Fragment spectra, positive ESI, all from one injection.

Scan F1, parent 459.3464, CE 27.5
81.0705	17	C6H9+
93.0703	15	C7H9+
95.0860	23	C7H11+
105.0701	20	C8H9+
107.0857	21	C8H11+
109.1015	14	C8H13+
119.0857	22	C9H11+
121.1014	20	C9H13+
133.1011	18	C10H13+
145.1011	12	C11H13+
149.0961	11	C10H13O+
159.1167	11	C12H15+
173.1319	10	C13H17+
175.1479	10	C13H19+
405.3148	15	C29H41O+
423.3251	44	C29H43O2+
441.3353	26	C29H45O3+
459.3461	100	precursor
Result: Ion C29H47O4+, likely [M+H]+ of C29H46O4; structure open.

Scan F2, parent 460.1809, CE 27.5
69.0342	26	C4H5O+
81.0341	27	C5H5O+
85.0289	65	C4H5O2+
87.0082	25	C3H3O3+
97.0288	26	C5H5O2+
99.0444	12	C5H7O2+
105.0185	21	C3H5O4+
107.0494	28	C7H7O+
108.0447	8
109.0287	25	C6H5O2+
127.0389	45	C6H7O3+
135.0803	10	C9H11O+
145.0494	23	C6H9O4+
159.0289	16	C6H7O5+
163.0752	36	C10H11O2+
167.0702	14	C9H11O3+
195.1014	100	C11H15O3+
231.0499	10	C9H11O7+
Result: Ion C20H30NO11+, likely [M+NH4]+ of C20H26O11; structure open.
Possible structures for C20H26O11 [M+NH4]+ (probability): C=CCc1cc(OC)c(OC2OC(COC(=O)CC(=O)O)C(O)C(O)C2O)c(OC)c1 (in silico) 11%; something else 89%

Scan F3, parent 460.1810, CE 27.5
69.0342	27	C4H5O+
81.0340	27	C5H5O+
85.0289	72	C4H5O2+
87.0081	26	C3H3O3+
97.0288	28	C5H5O2+
99.0444	14	C5H7O2+
105.0185	28	C3H5O4+
108.0447	9
109.0286	30	C6H5O2+
119.0856	21	C9H11+
120.0445	10
127.0390	55	C6H7O3+
145.0494	26	C6H9O4+
154.0623	29	C8H10O3+•
159.0287	18	C6H7O5+
163.0751	26	C10H11O2+
195.1014	100	C11H15O3+
231.0493	11	C9H11O7+
Result: Ion C20H30NO11+, likely [M+NH4]+ of C20H26O11; structure open.
Possible structures for C20H26O11 [M+NH4]+ (probability): C=CCc1cc(OC)c(OC2OC(COC(=O)CC(=O)O)C(O)C(O)C2O)c(OC)c1 (in silico) 11%; something else 89%

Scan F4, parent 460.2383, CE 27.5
57.0706	13	C4H9+
63.0448	11	C2H7O2+
69.0342	17	C4H5O+
81.0341	8	C5H5O+
85.0289	96	C4H5O2+
97.0288	25	C5H5O2+
109.0288	8	C6H5O2+
119.1068	100	C6H15O2+
127.0389	32	C6H7O3+
145.0494	46	C6H9O4+
147.0442	13	C9H7O2+
163.0600	18	C6H11O5+
182.0494	22
183.0529	10
208.0284	21
209.0314	16	C9H7NO5+•
327.0865	7
328.0890	20
Result: Ion C18H38NO12+, likely [M+NH4]+ of C18H34O12; structure open. Likely class: Organooxygen compounds.
Possible structures for C18H34O12 [M+NH4]+ (probability): CCCCOCCOC1OC(CO)C(OC2OC(CO)C(O)C(O)C2O)C(O)C1O (in silico) 6%; CCCCOCCOC1OC(COC2OC(CO)C(O)C(O)C2O)C(O)C(O)C1O (in silico) 4%; something else 90%

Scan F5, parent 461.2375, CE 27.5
55.0550	8	C4H7+
67.0550	21	C5H7+
79.0549	29	C6H7+
81.0705	19	C6H9+
83.0497	8	C5H7O+
91.0547	21	C7H7+
93.0703	25	C7H9+
95.0496	10	C6H7O+
95.0859	12	C7H11+
105.0703	16	C8H9+
107.0859	10	C8H11+
119.0856	11	C9H11+
129.0700	7	C10H9+
133.1012	6	C10H13+
147.1168	14	C11H15+
171.1168	9	C13H15+
207.1378	7	C13H19O2+
281.1745	100	C16H25O4+
Result: Ion C22H37O10+, likely [M+H]+ of C22H36O10; structure open.

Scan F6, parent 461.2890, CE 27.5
55.0550	20	C4H7+
67.0549	42	C5H7+
69.0706	15	C5H9+
79.0548	37	C6H7+
81.0341	31	C5H5O+
81.0704	44	C6H9+
91.0547	36	C7H7+
93.0703	36	C7H9+
95.0496	23	C6H7O+
95.0859	17	C7H11+
105.0701	27	C8H9+
107.0858	21	C8H11+
119.0856	18	C9H11+
129.0698	14	C10H9+
131.0855	19	C10H11+
369.2420	14	C24H33O3+
443.2780	24	C27H39O5+
461.2892	100	precursor
Result: Ion formula C27H41O6+; adduct and structure open.

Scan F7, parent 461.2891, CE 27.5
55.0550	28	C4H7+
67.0550	65	C5H7+
79.0548	63	C6H7+
81.0705	51	C6H9+
91.0547	60	C7H7+
93.0704	55	C7H9+
95.0497	23	C6H7O+
95.0859	31	C7H11+
105.0702	44	C8H9+
107.0858	26	C8H11+
117.0701	22	C9H9+
119.0857	27	C9H11+
129.0699	24	C10H9+
131.0855	26	C10H11+
143.0855	21	C11H11+
351.2313	22	C24H31O2+
443.2793	42	C27H39O5+
461.2892	100	precursor
Result: Ion formula C27H41O6+; adduct and structure open.

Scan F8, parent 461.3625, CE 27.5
67.0550	41	C5H7+
79.0548	27	C6H7+
81.0705	46	C6H9+
91.0547	34	C7H7+
93.0704	44	C7H9+
95.0860	39	C7H11+
105.0703	36	C8H9+
107.0859	49	C8H11+
109.1016	22	C8H13+
119.0857	100	C9H11+
120.0891	35
121.1013	27	C9H13+
131.0855	25	C10H11+
133.1012	37	C10H13+
135.0805	24	C9H11O+
145.1012	26	C11H13+
147.1167	20	C11H15+
159.1166	19	C12H15+
Result: Ion formula C29H49O4+; adduct and structure open.

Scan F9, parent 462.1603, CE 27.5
91.0547	6	C7H7+
119.0493	16	C8H7O+
147.0440	100	C9H7O2+
Result: Ion C19H28NO12+, likely [M+NH4]+ of C19H24O12; structure open.

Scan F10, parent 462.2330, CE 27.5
69.0342	6	C4H5O+
85.0289	9	C4H5O2+
95.0496	8	C6H7O+
105.0702	10	C8H9+
119.0855	9	C9H11+
121.0649	8	C8H9O+
135.0805	10	C9H11O+
147.0439	31	C9H7O2+
159.0806	7	C11H11O+
159.1164	6	C12H15+
161.0960	7	C11H13O+
175.0751	11	C11H11O2+
175.1114	6	C12H15O+
187.1112	8	C13H15O+
201.1273	8	C14H17O+
203.1063	6	C13H15O2+
247.1329	26	C15H19O3+
265.1432	100	C15H21O4+
Result: Ion C21H36NO10+, likely [M+NH4]+ of C21H32O10; structure open.
Possible structures for C21H32O10 [M+NH4]+ (probability): dihydrophaseic acid 4-O-glucoside, CC(C=CC1(O)C2(C)COC1(C)CC(OC1OC(CO)C(O)C(O)C1O)C2)=CC(=O)O 27%; CC1C2(OC3OC(CO)C(O)C(O)C3O)CC34CC(=O)OC3(CC(O)C4C)C1(C)CO2 5%; something else 68%

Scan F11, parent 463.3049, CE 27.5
55.0550	17	C4H7+
67.0550	76	C5H7+
69.0706	25	C5H9+
79.0548	53	C6H7+
81.0705	100	C6H9+
83.0861	19	C6H11+
91.0547	32	C7H7+
93.0703	71	C7H9+
95.0860	25	C7H11+
105.0702	14	C8H9+
107.0859	38	C8H11+
121.1014	20	C9H13+
131.0856	15	C10H11+
133.1012	16	C10H13+
149.1324	40	C11H17+
159.1167	16	C12H15+
195.1379	26	C12H19O2+
463.3062	97	precursor
Result: Ion formula C27H43O6+; adduct and structure open.

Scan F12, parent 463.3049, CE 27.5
67.0550	85	C5H7+
69.0705	30	C5H9+
79.0548	62	C6H7+
81.0704	93	C6H9+
91.0547	64	C7H7+
93.0703	71	C7H9+
95.0859	45	C7H11+
105.0702	65	C8H9+
107.0858	38	C8H11+
117.0699	33	C9H9+
119.0856	38	C9H11+
131.0855	58	C10H11+
133.1011	31	C10H13+
353.2471	32	C24H33O2+
371.2574	42	C24H35O3+
389.2676	43	C24H37O4+
445.2944	96	C27H41O5+
463.3056	100	precursor
Result: Ion formula C27H43O6+; adduct and structure open.

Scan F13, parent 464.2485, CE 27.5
81.0705	18	C6H9+
85.0288	26	C4H5O2+
93.0703	43	C7H9+
95.0859	13	C7H11+
105.0701	16	C8H9+
107.0859	25	C8H11+
111.0806	22	C7H11O+
119.0857	14	C9H11+
121.1013	12	C9H13+
133.1009	14	C10H13+
135.1165	21	C10H15+
147.1166	25	C11H15+
157.0857	19	C8H13O3+
231.1373	12	C15H19O2+
249.1483	49	C15H21O3+
267.1587	100	C15H23O4+
303.0496	77
319.0443	15
Result: Ion C21H38NO10+, likely [M+NH4]+ of C21H34O10; structure open.
Possible structures for C21H34O10 [M+NH4]+ (probability): CC1CCC2C(C)C(OC3OC(CO)C(O)C(O)C3O)OC3OC4(C)CCC1C32OO4 12%; CC(=CCC(COC1OC(CO)C(O)C(O)C1O)C(C)C(=O)O)CC1CC(C)C(=O)O1 3%; something else 85%

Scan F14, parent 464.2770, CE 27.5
55.0551	10	C4H7+
57.0343	7	C3H5O+
67.0550	26	C5H7+
69.0706	13	C5H9+
79.0548	6	C6H7+
81.0705	23	C6H9+
83.0862	8	C6H11+
91.0546	4	C7H7+
93.0704	8	C7H9+
95.0860	15	C7H11+
105.0703	3
107.0857	4
109.1015	7	C8H13+
119.0856	3
133.1009	3
292.2654	3
303.0497	4
323.2577	100	C20H35O3+
Result: LPE 17:2, C22H42NO7P, [M+H]+; lysophosphatidylethanolamine by its class-specific fragments.

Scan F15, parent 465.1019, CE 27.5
57.0343	5
71.0498	31	C4H7O+
85.0289	30	C4H5O2+
129.0545	7	C6H9O3+
137.0229	2
153.0180	9	C7H5O4+
165.0181	3	C8H5O4+
217.0496	2	C12H9O4+
245.0445	4	C13H9O5+
273.0385	4	C14H9O6+
303.0495	10	C15H11O7+
319.0443	100	C15H11O8+
320.0478	4
Result: Putatively Myricitrin (C21H20O12, [M+H]+): CC1OC(Oc2c(-c3cc(O)c(O)c(O)c3)oc3cc(O)cc(O)c3c2=O)C(O)C(O)C1O Regioisomers cannot be ruled out by MS2.

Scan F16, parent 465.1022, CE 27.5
137.0231	4
153.0180	5	C7H5O4+
165.0181	2
201.0543	2
229.0493	5	C13H9O4+
257.0439	4
303.0494	100	C15H11O7+
304.0527	2
Result: Ion formula C21H21O12+; adduct and structure open. Likely class: Flavonoids.

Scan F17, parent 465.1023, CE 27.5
61.0292	2	C2H5O2+
69.0342	6	C4H5O+
81.0340	2	C5H5O+
85.0290	16	C4H5O2+
97.0288	4	C5H5O2+
109.0287	2	C6H5O2+
127.0390	4	C6H7O3+
137.0233	3	C7H5O3+
145.0495	2	C6H9O4+
153.0181	5	C7H5O4+
165.0183	2	C8H5O4+
201.0545	2	C12H9O3+
229.0494	5	C13H9O4+
257.0441	3	C14H9O5+
303.0496	100	C15H11O7+
304.0530	2
465.1024	4	precursor
Result: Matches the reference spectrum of Hyperoside. Formula C21H20O12, ion [M+H]+, structure O=c1c(OC2OC(CO)C(O)C(O)C2O)c(-c2ccc(O)c(O)c2)oc2cc(O)cc(O)c12. Could also be Isoquercitroside (O=c1c(OC2OC(C(O)CO)C(O)C2O)c(-c2ccc(O)c(O)c2)oc2cc(O)cc(O)c12).

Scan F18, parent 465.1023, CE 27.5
137.0232	4
153.0180	4	C7H5O4+
165.0182	2
201.0543	2
229.0494	5	C13H9O4+
257.0441	3
303.0495	100	C15H11O7+
465.1027	3	precursor
Result: Ion formula C21H21O12+; adduct and structure open. Likely class: Flavonoids.

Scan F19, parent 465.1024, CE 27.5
137.0232	3	C7H5O3+
153.0180	4	C7H5O4+
165.0181	2	C8H5O4+
229.0492	5	C13H9O4+
257.0442	3	C14H9O5+
303.0493	100	C15H11O7+
304.0528	3
465.1023	4	precursor
Result: Putatively Hyperoside (C21H20O12, [M+H]+): O=c1c(OC2OC(CO)C(O)C(O)C2O)c(-c2ccc(O)c(O)c2)oc2cc(O)cc(O)c12 Could also be Spiraeoside (O=c1c(O)c(-c2ccc(OC3OC(CO)C(O)C(O)C3O)c(O)c2)oc2cc(O)cc(O)c12).

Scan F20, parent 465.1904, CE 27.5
67.0550	5	C5H7+
79.0549	4	C6H7+
81.0705	5	C6H9+
91.0547	6	C7H7+
139.0388	18	C7H7O3+
145.0647	4	C10H9O+
147.0439	5	C9H7O2+
161.0596	8	C10H9O2+
163.0388	100	C9H7O3+
173.0597	7	C11H9O2+
185.0596	5	C12H9O2+
187.0752	5	C12H11O2+
297.1482	10	C19H21O3+
303.0496	7	C15H11O7+
309.0754	8	C18H13O5+
315.1586	37	C19H23O4+
447.1798	62	C27H27O6+
465.1907	23	precursor
Result: Ion formula C27H29O7+; adduct and structure open.
